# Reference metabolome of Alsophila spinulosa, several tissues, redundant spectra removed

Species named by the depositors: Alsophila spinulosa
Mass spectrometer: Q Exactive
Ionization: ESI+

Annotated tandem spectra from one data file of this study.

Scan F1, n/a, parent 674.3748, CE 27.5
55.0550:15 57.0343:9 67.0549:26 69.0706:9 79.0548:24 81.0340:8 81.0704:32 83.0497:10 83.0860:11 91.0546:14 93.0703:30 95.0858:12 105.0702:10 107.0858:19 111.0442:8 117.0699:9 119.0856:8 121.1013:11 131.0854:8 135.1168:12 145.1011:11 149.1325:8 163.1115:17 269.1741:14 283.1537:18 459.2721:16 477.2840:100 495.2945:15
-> Likely formula C33H52O13 ([M+NH4]+, ion C33H56NO13+).
Fragment ions: 495.2945 = C27H43O8+; 477.2840 = C27H41O7+; 283.1537 = C15H23O5+; 269.1741 = C15H25O4+; 163.1115 = C11H15O+; 149.1325 = C11H17+; 145.1011 = C11H13+; 135.1168 = C10H15+; 131.0854 = C10H11+; 121.1013 = C9H13+; 119.0856 = C9H11+; 117.0699 = C9H9+; 111.0442 = C6H7O2+; 107.0858 = C8H11+; 105.0702 = C8H9+; 95.0858 = C7H11+; 93.0703 = C7H9+; 91.0546 = C7H7+; 83.0860 = C6H11+; 83.0497 = C5H7O+; 81.0704 = C6H9+; 81.0340 = C5H5O+; 79.0548 = C6H7+; 69.0706 = C5H9+; 67.0549 = C5H7+; 57.0343 = C3H5O+; 55.0550 = C4H7+

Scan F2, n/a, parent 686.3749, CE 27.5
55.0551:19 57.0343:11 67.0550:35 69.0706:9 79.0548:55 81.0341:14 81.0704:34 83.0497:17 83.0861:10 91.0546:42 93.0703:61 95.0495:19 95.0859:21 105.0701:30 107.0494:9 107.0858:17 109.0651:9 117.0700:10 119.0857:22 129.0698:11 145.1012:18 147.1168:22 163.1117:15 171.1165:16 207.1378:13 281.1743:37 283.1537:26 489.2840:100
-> Likely formula C34H52O13 ([M+NH4]+, ion C34H56NO13+).
Fragment ions: 489.2840 = C28H41O7+; 283.1537 = C15H23O5+; 281.1743 = C16H25O4+; 207.1378 = C13H19O2+; 171.1165 = C13H15+; 163.1117 = C11H15O+; 147.1168 = C11H15+; 145.1012 = C11H13+; 129.0698 = C10H9+; 119.0857 = C9H11+; 117.0700 = C9H9+; 109.0651 = C7H9O+; 107.0858 = C8H11+; 107.0494 = C7H7O+; 105.0701 = C8H9+; 95.0859 = C7H11+; 95.0495 = C6H7O+; 93.0703 = C7H9+; 91.0546 = C7H7+; 83.0861 = C6H11+; 83.0497 = C5H7O+; 81.0704 = C6H9+; 81.0341 = C5H5O+; 79.0548 = C6H7+; 69.0706 = C5H9+; 67.0550 = C5H7+; 57.0343 = C3H5O+; 55.0551 = C4H7+

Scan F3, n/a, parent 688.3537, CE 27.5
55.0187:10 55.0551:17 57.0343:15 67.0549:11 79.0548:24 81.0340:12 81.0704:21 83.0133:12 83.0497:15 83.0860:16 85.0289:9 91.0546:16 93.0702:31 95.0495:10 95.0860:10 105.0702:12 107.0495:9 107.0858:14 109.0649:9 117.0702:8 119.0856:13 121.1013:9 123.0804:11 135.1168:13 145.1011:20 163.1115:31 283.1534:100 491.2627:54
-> Likely formula C33H50O14 ([M+NH4]+, ion C33H54NO14+).
Fragment ions: 491.2627 = C27H39O8+; 283.1534 = C15H23O5+; 163.1115 = C11H15O+; 145.1011 = C11H13+; 135.1168 = C10H15+; 123.0804 = C8H11O+; 121.1013 = C9H13+; 119.0856 = C9H11+; 117.0702 = C9H9+; 109.0649 = C7H9O+; 107.0858 = C8H11+; 107.0495 = C7H7O+; 105.0702 = C8H9+; 95.0860 = C7H11+; 95.0495 = C6H7O+; 93.0702 = C7H9+; 91.0546 = C7H7+; 85.0289 = C4H5O2+; 83.0860 = C6H11+; 83.0497 = C5H7O+; 83.0133 = C4H3O2+; 81.0704 = C6H9+; 81.0340 = C5H5O+; 79.0548 = C6H7+; 67.0549 = C5H7+; 57.0343 = C3H5O+; 55.0551 = C4H7+; 55.0187 = C3H3O+

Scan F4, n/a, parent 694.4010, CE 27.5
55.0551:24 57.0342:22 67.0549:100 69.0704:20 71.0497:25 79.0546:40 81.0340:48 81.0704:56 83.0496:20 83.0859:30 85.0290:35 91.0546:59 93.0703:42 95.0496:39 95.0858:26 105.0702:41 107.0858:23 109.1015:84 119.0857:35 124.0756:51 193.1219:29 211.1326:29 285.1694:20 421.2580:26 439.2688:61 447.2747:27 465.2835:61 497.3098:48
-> Composition C33H60NO14+; not identified further.
Fragment ions: 497.3098 = C27H45O8+; 439.2688 = C24H39O7+; 285.1694 = C15H25O5+; 211.1326 = C12H19O3+; 193.1219 = C12H17O2+; 119.0857 = C9H11+; 109.1015 = C8H13+; 107.0858 = C8H11+; 105.0702 = C8H9+; 95.0858 = C7H11+; 95.0496 = C6H7O+; 93.0703 = C7H9+; 91.0546 = C7H7+; 85.0290 = C4H5O2+; 83.0859 = C6H11+; 83.0496 = C5H7O+; 81.0704 = C6H9+; 81.0340 = C5H5O+; 79.0546 = C6H7+; 71.0497 = C4H7O+; 69.0704 = C5H9+; 67.0549 = C5H7+; 57.0342 = C3H5O+; 55.0551 = C4H7+

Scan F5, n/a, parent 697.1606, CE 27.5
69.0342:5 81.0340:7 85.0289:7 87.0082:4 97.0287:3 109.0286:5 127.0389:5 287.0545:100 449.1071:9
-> Likely formula C30H32O19 ([M+H]+, ion C30H33O19+). Class: Flavonoids.
Fragment ions: 449.1071 = C21H21O11+; 287.0545 = C15H11O6+; 127.0389 = C6H7O3+; 109.0286 = C6H5O2+; 85.0289 = C4H5O2+; 81.0340 = C5H5O+; 69.0342 = C4H5O+
Possible structures for C30H32O19 [M+H]+ (probability): O=C(O)CC(=O)OCC1OC(OCC2OC(Oc3c(-c4ccc(O)cc4)oc4cc(O)cc(O)c4c3=O)C(O)C(O)C2O)C(O)C(O)C1O (in silico) (9%); O=C(O)CC(=O)OCC1OC(Oc2c(-c3ccc(OC4OC(CO)C(O)C(O)C4O)cc3)oc3cc(O)cc(O)c3c2=O)C(O)C(O)C1O (in silico) (4%); Kaempferol 3-(6''-malonylglucoside)-7-glucoside, O=C(O)CC(=O)OCC1OC(Oc2c(-c3ccc(O)cc3)oc3cc(OC4OC(CO)C(O)C(O)C4O)cc(O)c3c2=O)C(O)C(O)C1O (4%); other (83%)

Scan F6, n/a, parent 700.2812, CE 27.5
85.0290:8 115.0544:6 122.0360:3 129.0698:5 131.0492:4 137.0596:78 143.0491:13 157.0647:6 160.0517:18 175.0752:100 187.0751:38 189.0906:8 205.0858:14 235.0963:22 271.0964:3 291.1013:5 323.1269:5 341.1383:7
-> Putatively Pinoresinol diglucoside (C32H42O16, [M+NH4]+): O1C(CO)C(O)C(O)C(O)C1Oc1ccc(C2OCC3C(c4ccc(OC5OC(CO)C(O)C(O)C5O)c(OC)c4)OCC23)cc1OC A positional isomer or stereoisomer could give the same spectrum. Class: Lignans, neolignans and related compounds > Lignan glycosides.
Fragment ions: 291.1013 = C19H15O3+; 189.0906 = C12H13O2+; 187.0751 = C12H11O2+; 175.0752 = C11H11O2+; 160.0517 = C10H8O2+•; 157.0647 = C11H9O+; 143.0491 = C10H7O+; 137.0596 = C8H9O2+; 131.0492 = C9H7O+; 129.0698 = C10H9+; 115.0544 = C9H7+; 85.0290 = C4H5O2+

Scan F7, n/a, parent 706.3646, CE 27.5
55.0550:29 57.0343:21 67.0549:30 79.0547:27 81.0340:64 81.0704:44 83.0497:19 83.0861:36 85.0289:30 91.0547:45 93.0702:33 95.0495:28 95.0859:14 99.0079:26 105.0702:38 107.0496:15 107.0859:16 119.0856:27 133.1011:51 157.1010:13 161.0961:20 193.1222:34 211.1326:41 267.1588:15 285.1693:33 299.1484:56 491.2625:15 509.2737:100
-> Likely formula C33H52O15 ([M+NH4]+, ion C33H56NO15+).
Fragment ions: 509.2737 = C27H41O9+; 299.1484 = C15H23O6+; 285.1693 = C15H25O5+; 267.1588 = C15H23O4+; 211.1326 = C12H19O3+; 193.1222 = C12H17O2+; 161.0961 = C11H13O+; 157.1010 = C12H13+; 133.1011 = C10H13+; 119.0856 = C9H11+; 107.0859 = C8H11+; 107.0496 = C7H7O+; 105.0702 = C8H9+; 99.0079 = C4H3O3+; 95.0859 = C7H11+; 95.0495 = C6H7O+; 93.0702 = C7H9+; 91.0547 = C7H7+; 85.0289 = C4H5O2+; 83.0861 = C6H11+; 83.0497 = C5H7O+; 81.0704 = C6H9+; 81.0340 = C5H5O+; 79.0547 = C6H7+; 67.0549 = C5H7+; 57.0343 = C3H5O+; 55.0550 = C4H7+

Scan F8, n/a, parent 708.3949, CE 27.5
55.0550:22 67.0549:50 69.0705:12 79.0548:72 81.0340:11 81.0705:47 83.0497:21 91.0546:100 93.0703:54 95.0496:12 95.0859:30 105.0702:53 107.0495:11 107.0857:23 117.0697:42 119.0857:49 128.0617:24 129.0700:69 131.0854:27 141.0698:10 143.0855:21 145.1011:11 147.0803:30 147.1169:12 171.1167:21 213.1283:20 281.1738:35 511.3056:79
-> Likely formula C37H54O12 ([M+NH4]+, ion C37H58NO12+).
Fragment ions: 511.3056 = C31H43O6+; 213.1283 = C15H17O+; 171.1167 = C13H15+; 147.1169 = C11H15+; 147.0803 = C10H11O+; 145.1011 = C11H13+; 143.0855 = C11H11+; 141.0698 = C11H9+; 131.0854 = C10H11+; 129.0700 = C10H9+; 128.0617 = C10H8+•; 119.0857 = C9H11+; 117.0697 = C9H9+; 107.0857 = C8H11+; 107.0495 = C7H7O+; 105.0702 = C8H9+; 95.0859 = C7H11+; 95.0496 = C6H7O+; 93.0703 = C7H9+; 91.0546 = C7H7+; 83.0497 = C5H7O+; 81.0705 = C6H9+; 81.0340 = C5H5O+; 79.0548 = C6H7+; 69.0705 = C5H9+; 67.0549 = C5H7+; 55.0550 = C4H7+

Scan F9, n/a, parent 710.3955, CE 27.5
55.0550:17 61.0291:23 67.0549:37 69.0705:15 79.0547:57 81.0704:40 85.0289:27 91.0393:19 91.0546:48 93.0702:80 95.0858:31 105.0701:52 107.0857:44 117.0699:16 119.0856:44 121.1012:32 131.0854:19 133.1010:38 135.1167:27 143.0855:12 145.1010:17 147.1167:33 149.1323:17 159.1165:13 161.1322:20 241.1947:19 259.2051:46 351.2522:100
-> Likely formula C33H56O15 ([M+NH4]+, ion C33H60NO15+).
Fragment ions: 351.2522 = C21H35O4+; 259.2051 = C18H27O+; 241.1947 = C18H25+; 161.1322 = C12H17+; 159.1165 = C12H15+; 149.1323 = C11H17+; 147.1167 = C11H15+; 145.1010 = C11H13+; 143.0855 = C11H11+; 135.1167 = C10H15+; 133.1010 = C10H13+; 131.0854 = C10H11+; 121.1012 = C9H13+; 119.0856 = C9H11+; 117.0699 = C9H9+; 107.0857 = C8H11+; 105.0701 = C8H9+; 95.0858 = C7H11+; 93.0702 = C7H9+; 91.0546 = C7H7+; 91.0393 = C3H7O3+; 85.0289 = C4H5O2+; 81.0704 = C6H9+; 79.0547 = C6H7+; 69.0705 = C5H9+; 67.0549 = C5H7+; 61.0291 = C2H5O2+; 55.0550 = C4H7+

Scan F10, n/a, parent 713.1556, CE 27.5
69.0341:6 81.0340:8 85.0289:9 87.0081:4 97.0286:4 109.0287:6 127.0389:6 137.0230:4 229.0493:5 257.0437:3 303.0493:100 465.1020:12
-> Likely formula C30H32O20 ([M+H]+, ion C30H33O20+). Class: Flavonoids.
Fragment ions: 465.1020 = C21H21O12+; 303.0493 = C15H11O7+; 229.0493 = C13H9O4+; 127.0389 = C6H7O3+; 109.0287 = C6H5O2+; 87.0081 = C3H3O3+; 85.0289 = C4H5O2+; 81.0340 = C5H5O+; 69.0341 = C4H5O+
Possible structures for C30H32O20 [M+H]+ (probability): O=C(O)CC(=O)OCC1OC(Oc2c(-c3ccc(OC4OC(CO)C(O)C(O)C4O)c(O)c3)oc3cc(O)cc(O)c3c2=O)C(O)C(O)C1O (13%); O=C(O)CC(=O)OCC1OC(OCC2OC(Oc3c(-c4ccc(O)c(O)c4)oc4cc(O)cc(O)c4c3=O)C(O)C(O)C2O)C(O)C(O)C1O (in silico) (11%); O=C(O)CC(=O)OCC1OC(Oc2c(-c3ccc(O)c(OC4OC(CO)C(O)C(O)C4O)c3)oc3cc(O)cc(O)c3c2=O)C(O)C(O)C1O (in silico) (3%); other (73%)

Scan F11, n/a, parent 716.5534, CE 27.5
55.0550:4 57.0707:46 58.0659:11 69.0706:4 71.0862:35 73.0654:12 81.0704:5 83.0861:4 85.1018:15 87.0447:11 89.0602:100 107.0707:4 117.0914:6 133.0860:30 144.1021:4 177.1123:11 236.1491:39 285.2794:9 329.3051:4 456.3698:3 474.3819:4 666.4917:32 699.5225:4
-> Composition C36H78NO12+; not identified further. Class: Organooxygen compounds.
Fragment ions: 285.2794 = C18H37O2+; 236.1491 = C10H22NO5+; 177.1123 = C8H17O4+; 133.0860 = C6H13O3+; 117.0914 = C6H13O2+; 89.0602 = C4H9O2+; 87.0447 = C4H7O2+; 85.1018 = C6H13+; 81.0704 = C6H9+; 73.0654 = C4H9O+; 71.0862 = C5H11+; 69.0706 = C5H9+; 57.0707 = C4H9+; 55.0550 = C4H7+

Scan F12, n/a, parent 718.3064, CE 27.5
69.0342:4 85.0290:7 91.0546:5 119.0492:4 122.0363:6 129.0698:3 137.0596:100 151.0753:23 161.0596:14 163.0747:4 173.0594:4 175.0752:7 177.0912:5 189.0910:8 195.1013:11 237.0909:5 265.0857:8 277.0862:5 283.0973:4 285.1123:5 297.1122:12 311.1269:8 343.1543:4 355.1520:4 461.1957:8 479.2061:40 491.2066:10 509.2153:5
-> Likely formula C36H44O14 ([M+NH4]+, ion C36H48NO14+).
Fragment ions: 491.2066 = C29H31O7+; 479.2061 = C28H31O7+; 461.1957 = C28H29O6+; 297.1122 = C18H17O4+; 285.1123 = C17H17O4+; 283.0973 = C17H15O4+; 277.0862 = C18H13O3+; 265.0857 = C17H13O3+; 237.0909 = C16H13O2+; 195.1013 = C11H15O3+; 189.0910 = C12H13O2+; 177.0912 = C11H13O2+; 175.0752 = C11H11O2+; 161.0596 = C10H9O2+; 151.0753 = C9H11O2+; 137.0596 = C8H9O2+; 119.0492 = C8H7O+; 91.0546 = C7H7+; 85.0290 = C4H5O2+; 69.0342 = C4H5O+

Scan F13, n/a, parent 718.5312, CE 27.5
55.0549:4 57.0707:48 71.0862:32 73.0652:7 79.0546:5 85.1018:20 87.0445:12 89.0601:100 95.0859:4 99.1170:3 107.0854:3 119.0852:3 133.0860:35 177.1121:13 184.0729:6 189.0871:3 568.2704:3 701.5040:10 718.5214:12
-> Likely formula C35H72O13 ([M+NH4]+, ion C35H76NO13+). Class: Organooxygen compounds.
Fragment ions: 701.5040 = C35H73O13+; 177.1121 = C8H17O4+; 133.0860 = C6H13O3+; 89.0601 = C4H9O2+; 87.0445 = C4H7O2+; 85.1018 = C6H13+; 79.0546 = C6H7+; 73.0652 = C4H9O+; 71.0862 = C5H11+; 57.0707 = C4H9+; 55.0549 = C4H7+
Possible structures for C35H72O13 [M+NH4]+ (probability): CCCCCCCCCCCOCCOCCOCCOCCOCCOCCOCCOCCOCCOCCOCCOCCO (48%); other (52%)

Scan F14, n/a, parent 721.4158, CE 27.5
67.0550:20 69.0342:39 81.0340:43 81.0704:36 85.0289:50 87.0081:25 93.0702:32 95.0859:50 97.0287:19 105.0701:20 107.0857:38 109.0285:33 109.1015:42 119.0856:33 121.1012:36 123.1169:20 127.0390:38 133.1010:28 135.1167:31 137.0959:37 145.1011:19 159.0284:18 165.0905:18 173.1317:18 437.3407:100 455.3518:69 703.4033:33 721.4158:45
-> Likely formula C39H60O12 ([M+H]+, ion C39H61O12+). Class: Steroids and steroid derivatives.
Fragment ions: 721.4158 = C39H61O12+ (precursor); 703.4033 = C39H59O11+; 455.3518 = C30H47O3+; 437.3407 = C30H45O2+; 173.1317 = C13H17+; 165.0905 = C10H13O2+; 159.0284 = C6H7O5+; 145.1011 = C11H13+; 137.0959 = C9H13O+; 135.1167 = C10H15+; 133.1010 = C10H13+; 127.0390 = C6H7O3+; 123.1169 = C9H15+; 121.1012 = C9H13+; 119.0856 = C9H11+; 109.1015 = C8H13+; 109.0285 = C6H5O2+; 107.0857 = C8H11+; 105.0701 = C8H9+; 97.0287 = C5H5O2+; 95.0859 = C7H11+; 93.0702 = C7H9+; 87.0081 = C3H3O3+; 85.0289 = C4H5O2+; 81.0704 = C6H9+; 81.0340 = C5H5O+; 69.0342 = C4H5O+; 67.0550 = C5H7+

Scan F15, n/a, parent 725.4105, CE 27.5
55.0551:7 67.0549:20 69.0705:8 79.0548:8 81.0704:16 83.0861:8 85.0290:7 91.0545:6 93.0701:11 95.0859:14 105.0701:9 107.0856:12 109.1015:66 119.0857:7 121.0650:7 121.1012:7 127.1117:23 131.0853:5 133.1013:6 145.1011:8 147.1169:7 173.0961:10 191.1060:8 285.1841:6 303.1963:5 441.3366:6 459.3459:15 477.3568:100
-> Composition C38H61O13+; not identified further. Class: Steroids and steroid derivatives.
Fragment ions: 477.3568 = C29H49O5+; 459.3459 = C29H47O4+; 441.3366 = C29H45O3+; 303.1963 = C19H27O3+; 191.1060 = C12H15O2+; 173.0961 = C12H13O+; 147.1169 = C11H15+; 145.1011 = C11H13+; 133.1013 = C10H13+; 131.0853 = C10H11+; 127.1117 = C8H15O+; 121.1012 = C9H13+; 121.0650 = C8H9O+; 119.0857 = C9H11+; 109.1015 = C8H13+; 107.0856 = C8H11+; 105.0701 = C8H9+; 95.0859 = C7H11+; 93.0701 = C7H9+; 91.0545 = C7H7+; 85.0290 = C4H5O2+; 83.0861 = C6H11+; 81.0704 = C6H9+; 79.0548 = C6H7+; 69.0705 = C5H9+; 67.0549 = C5H7+; 55.0551 = C4H7+

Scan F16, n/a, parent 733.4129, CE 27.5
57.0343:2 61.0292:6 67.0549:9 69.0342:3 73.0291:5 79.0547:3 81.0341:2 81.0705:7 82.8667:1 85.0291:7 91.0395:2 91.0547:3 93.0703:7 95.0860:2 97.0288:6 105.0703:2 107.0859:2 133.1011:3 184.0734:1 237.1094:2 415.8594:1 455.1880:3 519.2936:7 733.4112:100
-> Likely formula C38H62O12 ([M+Na]+, ion C38H62NaO12+).
Fragment ions: 733.4112 = C38H62NaO12+ (precursor); 519.2936 = C27H44NaO8+; 455.1880 = C20H32NaO10+; 237.1094 = C11H18NaO4+; 184.0734 = C9H12O4+•; 133.1011 = C10H13+; 107.0859 = C8H11+; 105.0703 = C8H9+; 97.0288 = C5H5O2+; 95.0860 = C7H11+; 93.0703 = C7H9+; 91.0547 = C7H7+; 91.0395 = C3H7O3+; 85.0291 = C4H5O2+; 81.0705 = C6H9+; 81.0341 = C5H5O+; 79.0547 = C6H7+; 73.0291 = C3H5O2+; 69.0342 = C4H5O+; 67.0549 = C5H7+; 61.0292 = C2H5O2+; 57.0343 = C3H5O+

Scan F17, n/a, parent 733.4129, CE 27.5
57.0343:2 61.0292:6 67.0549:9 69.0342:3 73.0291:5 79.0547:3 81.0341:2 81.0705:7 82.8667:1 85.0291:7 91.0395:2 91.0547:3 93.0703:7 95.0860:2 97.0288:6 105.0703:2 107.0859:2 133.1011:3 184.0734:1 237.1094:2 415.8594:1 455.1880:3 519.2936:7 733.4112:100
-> Likely formula C38H62O12 ([M+Na]+, ion C38H62NaO12+).
Fragment ions: 733.4112 = C38H62NaO12+ (precursor); 519.2936 = C27H44NaO8+; 455.1880 = C20H32NaO10+; 237.1094 = C11H18NaO4+; 184.0734 = C9H12O4+•; 133.1011 = C10H13+; 107.0859 = C8H11+; 105.0703 = C8H9+; 97.0288 = C5H5O2+; 95.0860 = C7H11+; 93.0703 = C7H9+; 91.0547 = C7H7+; 91.0395 = C3H7O3+; 85.0291 = C4H5O2+; 81.0705 = C6H9+; 81.0341 = C5H5O+; 79.0547 = C6H7+; 73.0291 = C3H5O2+; 69.0342 = C4H5O+; 67.0549 = C5H7+; 61.0292 = C2H5O2+; 57.0343 = C3H5O+

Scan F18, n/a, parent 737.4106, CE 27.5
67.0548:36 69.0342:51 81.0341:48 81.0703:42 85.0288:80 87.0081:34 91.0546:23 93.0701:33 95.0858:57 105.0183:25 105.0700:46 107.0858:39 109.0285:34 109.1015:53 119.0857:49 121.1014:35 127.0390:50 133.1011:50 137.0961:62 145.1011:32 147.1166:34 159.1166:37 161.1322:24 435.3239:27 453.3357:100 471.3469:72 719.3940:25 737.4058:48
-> Likely formula C39H60O13 ([M+H]+, ion C39H61O13+).
Fragment ions: 737.4058 = C39H61O13+ (precursor); 471.3469 = C30H47O4+; 453.3357 = C30H45O3+; 161.1322 = C12H17+; 159.1166 = C12H15+; 147.1166 = C11H15+; 145.1011 = C11H13+; 137.0961 = C9H13O+; 133.1011 = C10H13+; 127.0390 = C6H7O3+; 121.1014 = C9H13+; 119.0857 = C9H11+; 109.1015 = C8H13+; 109.0285 = C6H5O2+; 107.0858 = C8H11+; 105.0700 = C8H9+; 105.0183 = C3H5O4+; 95.0858 = C7H11+; 93.0701 = C7H9+; 91.0546 = C7H7+; 87.0081 = C3H3O3+; 85.0288 = C4H5O2+; 81.0703 = C6H9+; 81.0341 = C5H5O+; 69.0342 = C4H5O+; 67.0548 = C5H7+

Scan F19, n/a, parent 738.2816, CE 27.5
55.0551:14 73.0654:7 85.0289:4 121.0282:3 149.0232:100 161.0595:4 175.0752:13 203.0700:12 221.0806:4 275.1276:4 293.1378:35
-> Best formula C31H44O19 as [M+NH4]+; not identified further.
Fragment ions: 293.1378 = C16H21O5+; 275.1276 = C16H19O4+; 221.0806 = C12H13O4+; 203.0700 = C12H11O3+; 175.0752 = C11H11O2+; 149.0232 = C8H5O3+; 85.0289 = C4H5O2+; 73.0654 = C4H9O+; 55.0551 = C4H7+

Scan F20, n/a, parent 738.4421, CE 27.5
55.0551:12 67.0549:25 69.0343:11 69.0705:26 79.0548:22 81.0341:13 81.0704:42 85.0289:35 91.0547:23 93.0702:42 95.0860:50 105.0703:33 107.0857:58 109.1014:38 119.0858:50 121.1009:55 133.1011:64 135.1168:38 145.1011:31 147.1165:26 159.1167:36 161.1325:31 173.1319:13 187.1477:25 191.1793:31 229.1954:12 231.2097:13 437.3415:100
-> Likely formula C39H60O12 ([M+NH4]+, ion C39H64NO12+).
Fragment ions: 437.3415 = C30H45O2+; 229.1954 = C17H25+; 191.1793 = C14H23+; 187.1477 = C14H19+; 173.1319 = C13H17+; 161.1325 = C12H17+; 159.1167 = C12H15+; 147.1165 = C11H15+; 145.1011 = C11H13+; 135.1168 = C10H15+; 133.1011 = C10H13+; 121.1009 = C9H13+; 119.0858 = C9H11+; 109.1014 = C8H13+; 107.0857 = C8H11+; 105.0703 = C8H9+; 95.0860 = C7H11+; 93.0702 = C7H9+; 91.0547 = C7H7+; 85.0289 = C4H5O2+; 81.0704 = C6H9+; 81.0341 = C5H5O+; 79.0548 = C6H7+; 69.0705 = C5H9+; 69.0343 = C4H5O+; 67.0549 = C5H7+; 55.0551 = C4H7+
